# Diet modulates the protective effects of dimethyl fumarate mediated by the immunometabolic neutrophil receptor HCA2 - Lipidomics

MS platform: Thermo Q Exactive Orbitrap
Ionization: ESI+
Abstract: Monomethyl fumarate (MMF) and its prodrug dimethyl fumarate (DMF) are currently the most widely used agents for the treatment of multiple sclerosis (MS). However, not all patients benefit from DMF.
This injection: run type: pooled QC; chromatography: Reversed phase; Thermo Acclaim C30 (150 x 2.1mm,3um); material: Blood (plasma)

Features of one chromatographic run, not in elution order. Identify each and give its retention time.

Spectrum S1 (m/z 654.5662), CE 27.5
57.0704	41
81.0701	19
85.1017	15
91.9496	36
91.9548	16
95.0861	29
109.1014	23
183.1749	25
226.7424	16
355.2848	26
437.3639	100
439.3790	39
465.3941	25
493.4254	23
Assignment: Ion formula C39H76NO6+; adduct and structure open. Retention 14.99 min.
Annotated peaks: 57.0704: C4H9+; 81.0701: C6H9+; 85.1017: C6H13+; 95.0861: C7H11+; 109.1014: C8H13+; 183.1749: C12H23O+; 355.2848: C21H39O4+; 437.3639: C27H49O4+; 439.3790: C27H51O4+; 465.3941: C29H53O4+ (loss of C10H23NO2); 493.4254: C31H57O4+ (loss of C8H19NO2)

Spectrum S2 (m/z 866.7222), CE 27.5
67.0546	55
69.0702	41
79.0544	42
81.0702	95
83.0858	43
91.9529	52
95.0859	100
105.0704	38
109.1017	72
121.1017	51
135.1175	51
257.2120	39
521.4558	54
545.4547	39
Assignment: Ion formula probably C55H96NO6+. Retention 19.05 min.
Annotated peaks: 67.0546: C5H7+; 69.0702: C5H9+; 79.0544: C6H7+; 81.0702: C6H9+; 83.0858: C6H11+; 95.0859: C7H11+; 105.0704: C8H9+; 109.1017: C8H13+; 121.1017: C9H13+; 135.1175: C10H15+; 257.2120: C15H29O3+; 521.4558: C33H61O4+; 545.4547: C35H61O4+

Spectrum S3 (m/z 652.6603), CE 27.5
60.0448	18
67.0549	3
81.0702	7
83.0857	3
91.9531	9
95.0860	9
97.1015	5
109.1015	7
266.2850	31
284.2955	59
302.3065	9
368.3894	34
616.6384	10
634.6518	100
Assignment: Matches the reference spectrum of Cer 42:0;O2: C42H85NO3, ion [M+H]+. Class: ceramide. Retention 18.35 min.
Annotated peaks: 95.0860: C7H11+; 97.1015: C7H13+; 109.1015: C8H13+; 266.2850: C18H36N+; 284.2955: C18H38NO+; 302.3065: C18H40NO2+; 368.3894: C24H50NO+; 616.6384: C42H82NO+ (loss of 2 H2O); 634.6518: C42H84NO2+ (loss of H2O)

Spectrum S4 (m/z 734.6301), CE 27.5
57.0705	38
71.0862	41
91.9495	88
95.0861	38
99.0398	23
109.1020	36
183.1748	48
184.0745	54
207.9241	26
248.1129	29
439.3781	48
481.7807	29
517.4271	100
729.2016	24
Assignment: Precursor ion composition C45H84NO6+; no structure assigned. Retention 16.97 min.
Annotated peaks: 57.0705: C4H9+; 71.0862: C5H11+; 95.0861: C7H11+; 109.1020: C8H13+; 183.1748: C12H23O+; 184.0745: C9H12O4+•; 248.1129: C10H18NO6+; 439.3781: C27H51O4+; 517.4271: C33H57O4+

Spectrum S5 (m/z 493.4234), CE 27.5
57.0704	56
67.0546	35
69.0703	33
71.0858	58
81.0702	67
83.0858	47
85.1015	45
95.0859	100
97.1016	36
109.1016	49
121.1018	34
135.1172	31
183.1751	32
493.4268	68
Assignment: Ion formula C31H57O4+; adduct and structure open. Class: Glycerolipids. Retention 17.62 min.
Annotated peaks: 57.0704: C4H9+; 67.0546: C5H7+; 69.0703: C5H9+; 71.0858: C5H11+; 81.0702: C6H9+; 83.0858: C6H11+; 85.1015: C6H13+; 95.0859: C7H11+; 97.1016: C7H13+; 109.1016: C8H13+; 121.1018: C9H13+; 135.1172: C10H15+; 183.1751: C12H23O+; 493.4268: C31H57O4+ (precursor)

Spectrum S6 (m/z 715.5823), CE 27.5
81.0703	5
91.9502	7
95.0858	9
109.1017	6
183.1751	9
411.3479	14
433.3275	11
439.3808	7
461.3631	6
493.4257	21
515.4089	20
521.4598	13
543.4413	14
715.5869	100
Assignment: Ion C43H80NaO6+, likely [M+Na]+ of C43H80O6; structure open. Retention 17.68 min.
Annotated peaks: 81.0703: C6H9+; 95.0858: C7H11+; 109.1017: C8H13+; 183.1751: C12H23O+; 433.3275: C25H46NaO4+; 439.3808: C27H51O4+; 515.4089: C31H56NaO4+; 543.4413: C33H60NaO4+ (loss of C10H20O2); 715.5869: C43H80NaO6+ (precursor)

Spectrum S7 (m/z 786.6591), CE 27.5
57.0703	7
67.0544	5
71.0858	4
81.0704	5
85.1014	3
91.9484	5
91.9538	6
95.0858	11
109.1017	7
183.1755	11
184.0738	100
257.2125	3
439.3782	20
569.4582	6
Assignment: Lipid: TG 46:5 (C49H84O6, [M+NH4]+). Retention 17.84 min.
Annotated peaks: 57.0703: C4H9+; 67.0544: C5H7+; 81.0704: C6H9+; 95.0858: C7H11+; 109.1017: C8H13+; 183.1755: C12H23O+; 439.3782: C27H51O4+; 569.4582: C37H61O4+

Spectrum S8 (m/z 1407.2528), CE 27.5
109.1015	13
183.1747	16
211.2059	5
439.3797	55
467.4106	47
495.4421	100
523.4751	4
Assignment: Ion formula probably C86H168NO12+. Retention 18.74 min.
Annotated peaks: 109.1015: C8H13+; 183.1747: C12H23O+; 211.2059: C14H27O+; 439.3797: C27H51O4+; 467.4106: C29H55O4+; 495.4421: C31H59O4+

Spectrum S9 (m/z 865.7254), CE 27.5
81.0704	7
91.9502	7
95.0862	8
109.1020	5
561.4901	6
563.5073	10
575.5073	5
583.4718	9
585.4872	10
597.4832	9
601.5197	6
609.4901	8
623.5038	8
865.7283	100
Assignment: Ion C54H98NaO6+, likely [M+Na]+ of C54H98O6; structure open. Retention 20.59 min.
Annotated peaks: 81.0704: C6H9+; 95.0862: C7H11+; 109.1020: C8H13+; 597.4832: C37H66NaO4+; 609.4901: C38H66NaO4+; 623.5038: C39H68NaO4+; 865.7283: C54H98NaO6+ (precursor)

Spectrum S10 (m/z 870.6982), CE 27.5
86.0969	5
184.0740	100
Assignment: Lipid PC 42:2 (C50H96NO8P, [M+H]+); chains and positions are not fixed. Retention 17.26 min.
Annotated peaks: 86.0969: C5H12N+; 184.0740: C5H15NO4P+

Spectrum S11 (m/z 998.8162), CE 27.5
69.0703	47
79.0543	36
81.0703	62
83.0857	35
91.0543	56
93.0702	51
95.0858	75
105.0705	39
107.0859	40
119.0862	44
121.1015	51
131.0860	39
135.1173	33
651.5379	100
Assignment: Ion formula C65H108NO6+; adduct and structure open. Retention 20.44 min.
Annotated peaks: 69.0703: C5H9+; 79.0543: C6H7+; 81.0703: C6H9+; 83.0857: C6H11+; 91.0543: C7H7+; 93.0702: C7H9+; 95.0858: C7H11+; 105.0705: C8H9+; 107.0859: C8H11+; 119.0862: C9H11+; 121.1015: C9H13+; 131.0860: C10H11+; 135.1173: C10H15+; 651.5379: C43H71O4+

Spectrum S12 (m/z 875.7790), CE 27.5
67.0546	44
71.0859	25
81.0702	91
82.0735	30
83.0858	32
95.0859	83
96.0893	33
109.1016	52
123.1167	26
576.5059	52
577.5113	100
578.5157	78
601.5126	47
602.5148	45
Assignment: Ion formula C54H103N2O6+; adduct and structure open. Another ion of the same compound would help confirm this. Retention 20.43 min.
Annotated peaks: 67.0546: C5H7+; 71.0859: C5H11+; 81.0702: C6H9+; 83.0858: C6H11+; 95.0859: C7H11+; 109.1016: C8H13+; 123.1167: C9H15+; 577.5113: C36H67NO4+•; 578.5157: C36H68NO4+; 601.5126: C34H69N2O6+; 602.5148: C38H68NO4+

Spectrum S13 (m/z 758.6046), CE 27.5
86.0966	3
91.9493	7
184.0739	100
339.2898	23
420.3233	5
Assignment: Ion formula C43H85NO7P+; adduct and structure open. Class: Glycerophospholipids. Retention 16.32 min.
Annotated peaks: 184.0739: C5H15NO4P+; 339.2898: C21H39O3+; 420.3233: C22H47NO4P+

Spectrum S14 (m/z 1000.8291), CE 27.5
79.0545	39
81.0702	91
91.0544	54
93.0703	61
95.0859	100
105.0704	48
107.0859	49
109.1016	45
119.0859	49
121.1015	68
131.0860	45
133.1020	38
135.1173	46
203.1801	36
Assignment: Ion formula C65H110NO6+; adduct and structure open. Class: Glycerolipids. Retention 20.43 min.
Annotated peaks: 79.0545: C6H7+; 81.0702: C6H9+; 91.0544: C7H7+; 93.0703: C7H9+; 95.0859: C7H11+; 105.0704: C8H9+; 107.0859: C8H11+; 109.1016: C8H13+; 119.0859: C9H11+; 121.1015: C9H13+; 131.0860: C10H11+; 133.1020: C10H13+; 135.1173: C10H15+; 203.1801: C15H23+

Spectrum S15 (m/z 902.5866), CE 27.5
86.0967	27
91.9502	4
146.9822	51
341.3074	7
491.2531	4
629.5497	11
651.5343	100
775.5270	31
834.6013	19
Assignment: Ion formula C49H86NNaO10P+; adduct and structure open. Another ion of the same compound would help confirm this. Retention 12.47 min.
Annotated peaks: 86.0967: C5H12N+; 146.9822: C2H5NaO4P+; 341.3074: C21H41O3+

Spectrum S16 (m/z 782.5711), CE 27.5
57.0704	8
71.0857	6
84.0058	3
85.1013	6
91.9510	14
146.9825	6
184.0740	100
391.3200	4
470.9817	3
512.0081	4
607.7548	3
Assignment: Ion C44H81NO8P+, likely [M+H]+ of C44H80NO8P; structure open. Retention 15.38 min.
Annotated peaks: 57.0704: C4H9+; 71.0857: C5H11+; 85.1013: C6H13+; 184.0740: C5H15NO4P+; 391.3200: C25H43O3+

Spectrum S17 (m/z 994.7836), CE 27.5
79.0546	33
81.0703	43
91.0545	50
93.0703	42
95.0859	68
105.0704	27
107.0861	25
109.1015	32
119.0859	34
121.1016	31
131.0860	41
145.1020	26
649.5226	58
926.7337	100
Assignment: Ion formula C65H104NO6+; adduct and structure open. Class: Glycerolipids. Retention 19.65 min.
Annotated peaks: 79.0546: C6H7+; 81.0703: C6H9+; 91.0545: C7H7+; 93.0703: C7H9+; 95.0859: C7H11+; 105.0704: C8H9+; 107.0861: C8H11+; 109.1015: C8H13+; 119.0859: C9H11+; 121.1016: C9H13+; 131.0860: C10H11+; 145.1020: C11H13+; 649.5226: C43H69O4+; 926.7337: C60H96NO6+ (loss of C5H8)

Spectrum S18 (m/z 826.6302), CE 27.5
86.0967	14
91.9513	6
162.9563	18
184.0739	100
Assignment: Ion C47H89NO8P+, likely [M+H]+ of C47H88NO8P; structure open. Retention 12.85 min.
Annotated peaks: 86.0967: C5H12N+; 184.0739: C5H15NO4P+

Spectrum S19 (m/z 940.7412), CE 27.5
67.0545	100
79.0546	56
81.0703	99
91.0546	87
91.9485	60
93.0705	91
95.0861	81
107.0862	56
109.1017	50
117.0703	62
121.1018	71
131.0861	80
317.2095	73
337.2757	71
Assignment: Ion formula C61H98NO6+; adduct and structure open. Retention 18.27 min.
Annotated peaks: 67.0545: C5H7+; 79.0546: C6H7+; 81.0703: C6H9+; 91.0546: C7H7+; 93.0705: C7H9+; 95.0861: C7H11+; 107.0862: C8H11+; 109.1017: C8H13+; 117.0703: C9H9+; 121.1018: C9H13+; 131.0861: C10H11+; 337.2757: C21H37O3+

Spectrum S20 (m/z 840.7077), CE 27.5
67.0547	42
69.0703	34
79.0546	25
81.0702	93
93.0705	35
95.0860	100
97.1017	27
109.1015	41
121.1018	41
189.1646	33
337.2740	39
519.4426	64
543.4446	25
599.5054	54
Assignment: Ion formula C53H94NO6+; adduct and structure open. Class: Glycerolipids. Retention 18.61 min.
Annotated peaks: 67.0547: C5H7+; 69.0703: C5H9+; 79.0546: C6H7+; 81.0702: C6H9+; 93.0705: C7H9+; 95.0860: C7H11+; 97.1017: C7H13+; 109.1015: C8H13+; 121.1018: C9H13+; 189.1646: C14H21+; 337.2740: C21H37O3+; 519.4426: C33H59O4+; 543.4446: C35H59O4+; 599.5054: C39H67O4+

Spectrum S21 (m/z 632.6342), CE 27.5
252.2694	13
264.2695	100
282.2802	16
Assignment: Ion formula C42H82NO2+; adduct and structure open. Class: Sphingolipids. Retention 16.91 min.
Annotated peaks: 252.2694: C17H34N+; 264.2695: C18H34N+; 282.2802: C18H36NO+

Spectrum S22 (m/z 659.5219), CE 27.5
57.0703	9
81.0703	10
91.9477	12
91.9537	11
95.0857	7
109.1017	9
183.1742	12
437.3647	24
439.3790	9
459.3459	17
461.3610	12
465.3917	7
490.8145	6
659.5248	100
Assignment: Ion formula probably C39H72NaO6+. Retention 14.98 min.
Annotated peaks: 57.0703: C4H9+; 81.0703: C6H9+; 95.0857: C7H11+; 109.1017: C8H13+; 183.1742: C12H23O+; 459.3459: C27H48NaO4+; 465.3917: C27H54NaO4+ (loss of C12H18O2); 659.5248: C39H72NaO6+ (precursor)

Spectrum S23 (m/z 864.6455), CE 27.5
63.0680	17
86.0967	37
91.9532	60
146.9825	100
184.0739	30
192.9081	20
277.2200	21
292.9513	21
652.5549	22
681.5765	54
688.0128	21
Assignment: Lipid PC 40:2 (C48H92NO8P, [M+Na]+); chains and positions are not fixed. Another ion of the same compound would help confirm this. Retention 15.07 min.
Annotated peaks: 86.0967: C5H12N+; 146.9825: C2H5NaO4P+

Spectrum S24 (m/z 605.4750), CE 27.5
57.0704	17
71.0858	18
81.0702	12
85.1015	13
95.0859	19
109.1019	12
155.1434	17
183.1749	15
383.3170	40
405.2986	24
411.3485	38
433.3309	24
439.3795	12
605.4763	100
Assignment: Ion C35H66NaO6+, likely [M+Na]+ of C35H66O6; structure open. Class: Glycerolipids. Retention 12.47 min.
Annotated peaks: 57.0704: C4H9+; 71.0858: C5H11+; 81.0702: C6H9+; 85.1015: C6H13+; 95.0859: C7H11+; 109.1019: C8H13+; 155.1434: C10H19O+; 183.1749: C12H23O+; 405.2986: C23H42NaO4+; 433.3309: C25H46NaO4+ (loss of C10H20O2); 605.4763: C35H66NaO6+ (precursor)

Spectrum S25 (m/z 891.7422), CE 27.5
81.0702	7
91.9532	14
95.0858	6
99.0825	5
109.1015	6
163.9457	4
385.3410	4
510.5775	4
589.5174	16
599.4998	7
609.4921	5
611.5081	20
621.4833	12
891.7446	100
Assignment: Ion C56H100NaO6+, likely [M+Na]+ of C56H100O6; structure open. Class: Glycerolipids. Retention 20.63 min.
Annotated peaks: 81.0702: C6H9+; 95.0858: C7H11+; 109.1015: C8H13+; 599.4998: C37H68NaO4+; 611.5081: C40H67O4+; 621.4833: C39H66NaO4+; 891.7446: C56H100NaO6+ (precursor)

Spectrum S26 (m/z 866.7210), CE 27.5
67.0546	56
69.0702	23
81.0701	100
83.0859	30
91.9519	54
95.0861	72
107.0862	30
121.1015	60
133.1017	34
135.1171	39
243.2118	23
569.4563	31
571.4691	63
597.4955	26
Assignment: Ion formula C55H96NO6+; adduct and structure open. Class: Glycerolipids. Retention 18.66 min.
Annotated peaks: 67.0546: C5H7+; 69.0702: C5H9+; 81.0701: C6H9+; 83.0859: C6H11+; 95.0861: C7H11+; 107.0862: C8H11+; 121.1015: C9H13+; 133.1017: C10H13+; 135.1171: C10H15+; 243.2118: C18H27+; 569.4563: C37H61O4+

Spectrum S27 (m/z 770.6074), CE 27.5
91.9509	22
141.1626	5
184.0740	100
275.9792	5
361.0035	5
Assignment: Lipid: PC O-36:3 (C44H84NO7P, [M+H]+). Sum composition; the individual chains are not resolved. Retention 12.81 min.
Annotated peaks: 184.0740: C5H15NO4P+

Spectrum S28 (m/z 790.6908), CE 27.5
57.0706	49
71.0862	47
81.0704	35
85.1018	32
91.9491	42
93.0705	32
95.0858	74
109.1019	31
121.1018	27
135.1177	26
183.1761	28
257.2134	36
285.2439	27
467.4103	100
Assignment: Ion C49H92NO6+, likely [M+NH4]+ of C49H88O6; structure open. Class: Glycerolipids. Retention 19.25 min.
Annotated peaks: 57.0706: C4H9+; 71.0862: C5H11+; 81.0704: C6H9+; 85.1018: C6H13+; 93.0705: C7H9+; 95.0858: C7H11+; 109.1019: C8H13+; 121.1018: C9H13+; 135.1177: C10H15+; 183.1761: C12H23O+; 257.2134: C15H29O3+; 285.2439: C17H33O3+; 467.4103: C29H55O4+

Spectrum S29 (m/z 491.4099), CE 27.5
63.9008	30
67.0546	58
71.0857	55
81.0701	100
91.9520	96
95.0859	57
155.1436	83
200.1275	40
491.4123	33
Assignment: Ion formula C31H55O4+; adduct and structure open. Retention 18.07 min.
Annotated peaks: 67.0546: C5H7+; 71.0857: C5H11+; 81.0701: C6H9+; 95.0859: C7H11+; 155.1436: C10H19O+; 491.4123: C31H55O4+ (precursor)

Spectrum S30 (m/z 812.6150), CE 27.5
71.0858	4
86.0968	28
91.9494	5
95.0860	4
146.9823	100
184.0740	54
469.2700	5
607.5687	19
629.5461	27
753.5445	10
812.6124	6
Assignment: Lipid PC 36:0 (C44H88NO8P, [M+Na]+); chains and positions are not fixed. Another ion of the same compound would help confirm this. Retention 14.98 min.
Annotated peaks: 71.0858: C5H11+; 86.0968: C5H12N+; 146.9823: C2H5NaO4P+; 469.2700: C23H43NaO6P+; 753.5445: C41H79NaO8P+ (loss of C3H9N); 812.6124: C44H88NNaO8P+ (precursor)

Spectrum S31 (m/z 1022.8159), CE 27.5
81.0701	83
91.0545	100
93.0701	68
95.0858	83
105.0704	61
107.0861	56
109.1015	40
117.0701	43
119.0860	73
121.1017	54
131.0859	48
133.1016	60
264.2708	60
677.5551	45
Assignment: Ion formula C67H108NO6+; adduct and structure open. Class: Glycerolipids. Retention 19.98 min.
Annotated peaks: 81.0701: C6H9+; 91.0545: C7H7+; 93.0701: C7H9+; 95.0858: C7H11+; 105.0704: C8H9+; 107.0861: C8H11+; 109.1015: C8H13+; 117.0701: C9H9+; 119.0860: C9H11+; 121.1017: C9H13+; 131.0859: C10H11+; 133.1016: C10H13+; 264.2708: C18H34N+; 677.5551: C45H73O4+
